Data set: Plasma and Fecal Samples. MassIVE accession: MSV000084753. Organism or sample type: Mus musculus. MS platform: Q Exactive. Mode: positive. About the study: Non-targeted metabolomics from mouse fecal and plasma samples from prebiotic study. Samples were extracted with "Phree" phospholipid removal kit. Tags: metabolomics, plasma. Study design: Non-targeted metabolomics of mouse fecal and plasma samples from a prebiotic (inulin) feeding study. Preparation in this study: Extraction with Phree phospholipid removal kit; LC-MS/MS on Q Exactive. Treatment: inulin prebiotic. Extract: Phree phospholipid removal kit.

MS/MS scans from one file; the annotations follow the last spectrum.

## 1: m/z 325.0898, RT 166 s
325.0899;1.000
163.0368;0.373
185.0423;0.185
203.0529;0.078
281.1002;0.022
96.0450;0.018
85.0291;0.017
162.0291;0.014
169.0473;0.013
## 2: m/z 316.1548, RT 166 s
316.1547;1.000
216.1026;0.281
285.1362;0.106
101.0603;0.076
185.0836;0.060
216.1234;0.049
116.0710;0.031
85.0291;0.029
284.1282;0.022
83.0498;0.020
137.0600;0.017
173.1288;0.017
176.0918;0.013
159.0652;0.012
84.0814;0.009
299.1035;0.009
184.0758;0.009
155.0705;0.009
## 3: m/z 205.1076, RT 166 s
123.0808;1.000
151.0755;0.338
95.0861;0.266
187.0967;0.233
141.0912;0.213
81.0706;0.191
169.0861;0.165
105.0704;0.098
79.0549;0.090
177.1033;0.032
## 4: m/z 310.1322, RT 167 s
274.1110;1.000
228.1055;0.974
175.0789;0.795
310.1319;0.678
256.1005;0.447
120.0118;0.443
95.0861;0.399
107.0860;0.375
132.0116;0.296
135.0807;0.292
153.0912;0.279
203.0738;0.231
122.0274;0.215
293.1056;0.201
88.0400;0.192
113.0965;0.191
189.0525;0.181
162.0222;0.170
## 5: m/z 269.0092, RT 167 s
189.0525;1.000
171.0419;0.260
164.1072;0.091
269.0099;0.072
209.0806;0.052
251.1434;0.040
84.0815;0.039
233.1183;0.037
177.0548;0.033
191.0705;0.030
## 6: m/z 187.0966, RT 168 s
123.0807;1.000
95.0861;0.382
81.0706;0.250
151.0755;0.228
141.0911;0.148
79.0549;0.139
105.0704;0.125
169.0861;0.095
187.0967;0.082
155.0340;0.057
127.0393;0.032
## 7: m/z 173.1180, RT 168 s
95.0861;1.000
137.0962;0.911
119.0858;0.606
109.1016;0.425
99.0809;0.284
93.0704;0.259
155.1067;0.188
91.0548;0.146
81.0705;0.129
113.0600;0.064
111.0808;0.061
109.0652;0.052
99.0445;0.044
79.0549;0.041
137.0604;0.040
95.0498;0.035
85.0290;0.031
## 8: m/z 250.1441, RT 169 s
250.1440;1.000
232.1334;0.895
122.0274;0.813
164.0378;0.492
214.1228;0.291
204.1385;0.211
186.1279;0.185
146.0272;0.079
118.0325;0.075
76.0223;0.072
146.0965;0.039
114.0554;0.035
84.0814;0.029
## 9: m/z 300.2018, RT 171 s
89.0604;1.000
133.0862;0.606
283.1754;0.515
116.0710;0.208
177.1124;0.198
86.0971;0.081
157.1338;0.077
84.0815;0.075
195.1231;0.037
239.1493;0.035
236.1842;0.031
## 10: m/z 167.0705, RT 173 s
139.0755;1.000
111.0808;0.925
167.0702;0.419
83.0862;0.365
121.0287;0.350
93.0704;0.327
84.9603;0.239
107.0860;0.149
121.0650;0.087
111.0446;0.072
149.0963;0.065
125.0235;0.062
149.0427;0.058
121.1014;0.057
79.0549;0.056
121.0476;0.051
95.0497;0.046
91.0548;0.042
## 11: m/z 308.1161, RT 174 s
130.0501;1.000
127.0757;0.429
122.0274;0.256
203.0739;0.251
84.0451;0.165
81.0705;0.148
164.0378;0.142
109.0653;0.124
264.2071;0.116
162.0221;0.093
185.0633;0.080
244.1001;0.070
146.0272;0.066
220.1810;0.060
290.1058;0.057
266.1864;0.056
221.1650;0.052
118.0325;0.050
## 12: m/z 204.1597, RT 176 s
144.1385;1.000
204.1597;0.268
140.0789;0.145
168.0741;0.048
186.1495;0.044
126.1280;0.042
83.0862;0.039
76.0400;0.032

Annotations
1 (325.0898): Ion C13H18NaO8+, likely [M+Na]+ of C13H18O8; structure open.
Annotated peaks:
  325.0899: C13H18NaO8+ (precursor)
  281.1002: C12H18NaO6+ (CO2 lost)
  203.0529: C6H12NaO6+
  185.0423: C6H10NaO5+
  163.0368: C7H8NaO3+
  85.0291: C4H5O2+
2 (316.1548): Ion formula C18H22NO4+; adduct and structure open.
Annotated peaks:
  316.1547: C18H22NO4+ (precursor)
  285.1362: C17H19NO3+•
  284.1282: C17H18NO3+ (CH4O lost)
  216.1234: C10H18NO4+
  216.1026: C13H14NO2+
  185.0836: C12H11NO+•
  176.0918: C7H14NO4+
  159.0652: C7H11O4+
  137.0600: C8H9O2+
  116.0710: C5H10NO2+
  101.0603: C5H9O2+
  85.0291: C4H5O2+
  83.0498: C5H7O+
3 (205.1076): Ion C9H17O5+, likely [M+H]+ of C9H16O5; structure open.
Candidates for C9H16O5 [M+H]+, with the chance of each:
  4-hydroxynonanedioic acid, O=C(O)CCCCC(O)CCC(=O)O 15%
  3-hydroxynonanedioic acid, O=C(O)CCCCCC(O)CC(=O)O (in silico) 8%
  2-hydroxynonanedioic acid, O=C(O)CCCCCCC(O)C(=O)O 7%
  something else 70%
Annotated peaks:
  187.0967: C9H15O4+ (H2O lost)
  169.0861: C9H13O3+ (2 H2O lost)
  151.0755: C9H11O2+ (3 H2O lost)
  141.0912: C8H13O2+ (CH2O2 + H2O lost)
  123.0808: C8H11O+ (CH6O4 lost)
  105.0704: C8H9+
  95.0861: C7H11+
  81.0706: C6H9+
  79.0549: C6H7+
4 (310.1322): Ion C12H24NO6S+, likely [M+H]+ of C12H23NO6S; structure open. Class: Carboxylic acids and derivatives.
Annotated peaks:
  310.1319: C12H24NO6S+ (precursor)
  293.1056: C12H21O6S+ (NH3 lost)
  274.1110: C12H20NO4S+ (2 H2O lost)
  256.1005: C12H18NO3S+ (3 H2O lost)
  228.1055: C11H18NO2S+ (CH6O4 lost)
  203.0738: C9H15O3S+
  175.0789: C8H15O2S+
  162.0222: C5H8NO3S+
  153.0912: C9H13O2+
  135.0807: C9H11O+
  132.0116: C4H6NO2S+
  122.0274: C3H8NO2S+
  120.0118: C3H6NO2S+
  113.0965: C7H13O+
  107.0860: C8H11+
  95.0861: C7H11+
  88.0400: C3H6NO2+
5 (269.0092): Ion C9H10NaO6S+, likely [M+Na]+ of C9H10O6S; structure open.
Annotated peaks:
  269.0099: C9H10NaO6S+ (precursor)
  189.0525: C9H10NaO3+ (SO3 lost)
  171.0419: C9H8NaO2+ (H2O4S lost)
6 (187.0966): Ion formula C9H15O4+; adduct and structure open. Co-elutes with 3, which gives this ion as a fragment: possibly formed in the source.
Annotated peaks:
  187.0967: C9H15O4+ (precursor)
  169.0861: C9H13O3+ (H2O lost)
  151.0755: C9H11O2+ (2 H2O lost)
  141.0911: C8H13O2+ (CH2O2 lost)
  123.0807: C8H11O+ (CH2O2 + H2O lost)
  105.0704: C8H9+ (CH6O4 lost)
  95.0861: C7H11+ (C2H4O4 lost)
  81.0706: C6H9+
  79.0549: C6H7+
7 (173.1180): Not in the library, but it fragments like gamma-Decalactone (CCCCCCC1CCC(=O)O1) offset by +1.9793 = +O -CH2. (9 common, 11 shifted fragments) Likely C9H16O3, observed as [M+H]+. Treat the relationship as a lead only.
Annotated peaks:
  155.1067: C9H15O2+ (H2O lost)
  137.0962: C9H13O+ (2 H2O lost)
  119.0858: C9H11+ (3 H2O lost)
  113.0600: C6H9O2+ (C3H8O lost)
  111.0808: C7H11O+ (C2H6O2 lost)
  109.1016: C8H13+ (CH2O2 + H2O lost)
  109.0652: C7H9O+ (C2H8O2 lost)
  99.0445: C5H7O2+ (C4H10O lost)
  95.0861: C7H11+ (C2H6O3 lost)
  95.0498: C6H7O+ (C3H10O2 lost)
  93.0704: C7H9+ (C2H8O3 lost)
  91.0548: C7H7+ (C2H10O3 lost)
  85.0290: C4H5O2+ (C5H12O lost)
  81.0705: C6H9+ (C3H8O3 lost)
  79.0549: C6H7+ (C3H10O3 lost)
8 (250.1441): Ion formula C14H20NO3+; adduct and structure open.
Annotated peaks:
  250.1440: C14H20NO3+ (precursor)
  232.1334: C14H18NO2+ (H2O lost)
  214.1228: C14H16NO+ (2 H2O lost)
  204.1385: C13H18NO+ (CH2O2 lost)
  186.1279: C13H16N+ (CH2O2 + H2O lost)
  146.0965: C10H12N+
9 (300.2018): Ion formula C12H30NO7+; adduct and structure open.
Annotated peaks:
  283.1754: C12H27O7+ (NH3 lost)
  133.0862: C6H13O3+
  89.0604: C4H9O2+
10 (167.0705): Ion formula C9H11O3+; adduct and structure open.
Annotated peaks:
  167.0702: C9H11O3+ (precursor)
  139.0755: C8H11O2+ (CO lost)
  125.0235: C6H5O3+ (C3H6 lost)
  121.0650: C8H9O+ (CH2O2 lost)
  121.0287: C7H5O2+ (C2H6O lost)
  111.0808: C7H11O+ (C2O2 lost)
  111.0446: C6H7O2+ (C3H4O lost)
  95.0497: C6H7O+ (C3H4O2 lost)
  93.0704: C7H9+ (C2H2O3 lost)
  91.0548: C7H7+ (C2H4O3 lost)
  83.0862: C6H11+ (C3O3 lost)
  79.0549: C6H7+ (C3H4O3 lost)
11 (308.1161): Ion C12H22NO6S+, likely [M+H]+ of C12H21NO6S; structure open.
Annotated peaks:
  290.1058: C12H20NO5S+ (H2O lost)
  244.1001: C11H18NO3S+ (CH2O2 + H2O lost)
  203.0739: C9H15O3S+
  185.0633: C9H13O2S+
  164.0378: C5H10NO3S+
  162.0221: C5H8NO3S+
  146.0272: C5H8NO2S+
  130.0501: C5H8NO3+
  127.0757: C7H11O2+
  122.0274: C3H8NO2S+
  118.0325: C4H8NOS+
  109.0653: C7H9O+
  84.0451: C4H6NO+
  81.0705: C6H9+
12 (204.1597): Ion C10H22NO3+, likely [M+H]+ of C10H21NO3; structure open. Class: Carboxylic acids and derivatives.
Candidates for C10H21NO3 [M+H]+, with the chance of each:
  CCCCCC(CC(=O)O)NCCO (in silico) 16%
  3-(6-hydroxyhexylamino)butanoic acid, CC(CC(=O)O)NCCCCCCO 3%
  something else 81%
Annotated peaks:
  204.1597: C10H22NO3+ (precursor)
  186.1495: C10H20NO2+ (H2O lost)
  144.1385: C8H18NO+ (C2H4O2 lost)
  126.1280: C8H16N+ (C2H6O3 lost)
